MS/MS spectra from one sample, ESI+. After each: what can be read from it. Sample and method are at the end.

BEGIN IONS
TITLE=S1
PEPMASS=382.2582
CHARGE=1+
60.0810 8 C3H10N+
67.0543 3 C5H7+
81.0698 4 C6H9+
85.0284 10 C4H5O2+
91.0540 3 C7H7+
93.0699 3 C7H9+
95.0854 6 C7H11+
105.0700 3 C8H9+
119.0855 7 C9H11+
129.0547 3 C6H9O3+
133.1012 5 C10H13+
144.1018 3 C7H14NO2+
161.1323 14 C12H17+
179.1428 4 C12H19O+
213.0757 12 C10H13O5+
250.1111 7
302.1755 3 C18H24NO3+
382.2588 100 C21H36NO5+ precursor
END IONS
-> Lipid: CAR 14:3;O (C21H35NO5, [M+H]+). RT = 13.1 min

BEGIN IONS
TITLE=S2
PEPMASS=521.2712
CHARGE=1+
327.2294 13 C20H32NaO2+
345.1729 16
345.2394 100 C20H34NaO3+
503.2610 5 C26H40NaO8+
521.2686 18 C26H42NaO9+ precursor
END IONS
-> Likely formula C26H42O9 ([M+Na]+, ion C26H42NaO9+). RT = 13.1 min

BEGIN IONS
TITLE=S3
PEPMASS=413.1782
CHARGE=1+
51.9377 4
51.9826 4
92.0791 5
109.1003 5 C8H13+
142.9386 11
179.1428 22 C12H19O+
181.0106 12 C6H6NaO5+
199.0213 100 C6H8NaO6+
213.2262 5
219.1380 6 C14H19O2+
237.0862 47
237.1465 91 C12H22NaO3+
237.1810 22
260.2691 4
413.1782 29 C18H30NaO9+ precursor
END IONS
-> Likely formula C18H30O9 ([M+Na]+, ion C18H30NaO9+). RT = 13.1 min

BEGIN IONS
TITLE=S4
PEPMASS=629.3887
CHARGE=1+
81.0699 4
95.0854 3
109.1012 4
115.0754 5 C6H11O2+
141.0187 6 C6H5O4+
143.1069 11 C8H15O2+
199.1472 4
201.1633 3
215.1795 6 C16H23+
253.1942 18 C19H25+
255.2114 4
281.2258 7 C21H29+
323.2751 6
363.3037 9
381.3151 59
399.2722 4
399.3253 100 C27H43O2+
417.3388 18
END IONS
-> Likely formula C33H56O11 ([M+H]+, ion C33H57O11+). RT = 13.2 min

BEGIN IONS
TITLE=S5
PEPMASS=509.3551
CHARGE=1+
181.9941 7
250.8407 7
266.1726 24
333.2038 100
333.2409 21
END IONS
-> No annotation. RT = 13.1 min

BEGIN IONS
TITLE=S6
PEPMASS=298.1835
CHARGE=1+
67.0543 13 C5H7+
79.0542 17 C6H7+
81.0698 21 C6H9+
91.0543 19 C7H7+
93.0699 18 C7H9+
95.0856 30 C7H11+
97.0106 13 C5H5S+
105.0698 19 C8H9+
107.0854 14 C8H11+
109.1013 20 C8H13+
115.0578 26 C6H11S+
119.0856 36 C9H11+
121.1011 24 C9H13+
133.1013 21 C10H13+
159.1166 14 C12H15+
161.1324 100 C12H17+
221.1358 15
281.1570 37 C16H25O2S+
END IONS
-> Best ion formula, uncertain: C16H28NO2S+. Another ion of the same compound would help confirm this. RT = 13.1 min

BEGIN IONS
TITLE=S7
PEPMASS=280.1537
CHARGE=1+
86.0963 45 C5H12N+
92.0778 6
92.0825 4
93.0700 4 C7H9+
120.0807 100 C8H10N+
121.1004 4
132.1018 8 C6H14NO2+
166.0862 86 C9H12NO2+
215.1445 5
234.1484 53 C14H20NO2+
280.1571 21 C15H22NO4+ precursor
END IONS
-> The ion is C15H22NO4+. Class: Carboxylic acids and derivatives. RT = 13.2 min

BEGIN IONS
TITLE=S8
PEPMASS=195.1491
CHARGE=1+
61.0399 18
79.0543 3
81.0701 5 C6H9+
93.0698 14 C7H9+
95.0855 7 C7H11+
107.0855 10 C8H11+
109.1015 3
121.1015 4 C9H13+
133.1014 5 C10H13+
135.0810 4
135.1168 100 C10H15+
149.1329 5
152.1439 6 C10H18N+
153.0555 3
154.1226 3
159.1180 4
177.1269 9
195.1501 76 C11H19N2O+ precursor
END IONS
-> The ion is C11H19N2O+. RT = 13.2 min

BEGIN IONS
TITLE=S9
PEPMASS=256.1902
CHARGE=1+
55.0545 8 C4H7+
83.0855 6 C6H11+
86.0964 67 C5H12N+
92.0799 3
97.1012 19 C7H13+
125.0961 11 C8H13O+
130.0654 5 C9H8N+
132.1018 100 C6H14NO2+
175.0623 18
197.1534 4 C12H21O2+
209.9743 14
210.1851 11 C13H24NO+
256.1898 42 C14H26NO3+ precursor
END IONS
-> Likely formula C14H25NO3 ([M+H]+, ion C14H26NO3+). Class: Carboxylic acids and derivatives. RT = 13.2 min

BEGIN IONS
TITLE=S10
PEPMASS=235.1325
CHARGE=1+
95.0857 11 C7H11+
105.0698 7 C8H9+
107.0854 9 C8H11+
109.1011 7 C8H13+
119.0856 10 C9H11+
121.1011 8 C9H13+
133.1012 9 C10H13+
147.1165 10 C11H15+
161.1327 9 C12H17+
171.1167 12 C13H15+
175.1482 10
189.1277 28 C13H17O+
189.1638 9
199.1113 11 C14H15O+
217.1220 50 C14H17O2+
217.1562 11
217.1947 7
235.1324 100 C14H19O3+ precursor
END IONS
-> The ion is C14H19O3+. RT = 13.2 min

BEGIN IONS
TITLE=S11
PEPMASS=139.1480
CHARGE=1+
55.0545 52 C4H7+
56.9425 9
56.9651 37
57.0701 18 C4H9+
69.0700 52 C5H9+
72.9371 26
83.0491 10
83.0855 100 C6H11+
90.9477 14
93.0698 16
97.0649 13
97.1013 15 C7H13+
113.9635 32
116.9719 21
121.0282 25
121.1011 11
122.0597 17
131.9742 20
END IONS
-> The ion is C10H19+. RT = 13.1 min.
Candidates for C10H20O [M+H-H2O]+, with the chance of each: 18% 2,7-dimethyloct-6-en-2-ol, CC(C)=CCCCC(C)(C)O | 13% Menthol(-), CC1CCC(C(C)C)C(O)C1 | 4% Dihydromyrcenol, C=CC(C)CCCC(C)(C)O | 4% 2-methylnon-6-en-2-ol, CCC=CCCCC(C)(C)O | 61% other

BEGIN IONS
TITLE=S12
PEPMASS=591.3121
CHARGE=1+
92.0798 4
199.0213 37 C6H8NaO6+
217.0315 4 C6H10NaO7+
397.2677 5
415.2809 100 C24H40NaO4+
433.2931 4
591.3130 46 C30H48NaO10+ precursor
END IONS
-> Likely formula C30H48O10 ([M+Na]+, ion C30H48NaO10+). Class: Steroids and steroid derivatives. RT = 13.2 min.
Candidates for C30H48O10 [M+Na]+, with the chance of each: 18% chenodeoxycholoyl-24-O-(beta-glucuronate), CC(CCC(=O)OC1OC(C(=O)O)C(O)C(O)C1O)C1CCC2C3C(O)CC4CC(O)CCC4(C)C3CCC12C | 10% hyodeoxycholate 6-O-(beta-glucuronate), CC(CCC(=O)O)C1CCC2C3CC(OC4OC(C(=O)O)C(O)C(O)C4O)C4CC(O)CCC4(C)C3CCC12C | 7% CC(CCC(=O)O)C1CCC2C3C(O)CC4CC(OC5OC(C(=O)O)C(O)C(O)C5O)CCC4(C)C3CCC12C | 7% deoxycholoyl-24-O-(beta-glucuronate), CC(CCC(=O)OC1OC(C(=O)O)C(O)C(O)C1O)C1CCC2C3CCC4CC(O)CCC4(C)C3CC(O)C12C | 58% other

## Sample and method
Species: Homo sapiens
Method: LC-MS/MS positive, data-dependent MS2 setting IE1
Material: urine
Treatment: smokers
Dataset: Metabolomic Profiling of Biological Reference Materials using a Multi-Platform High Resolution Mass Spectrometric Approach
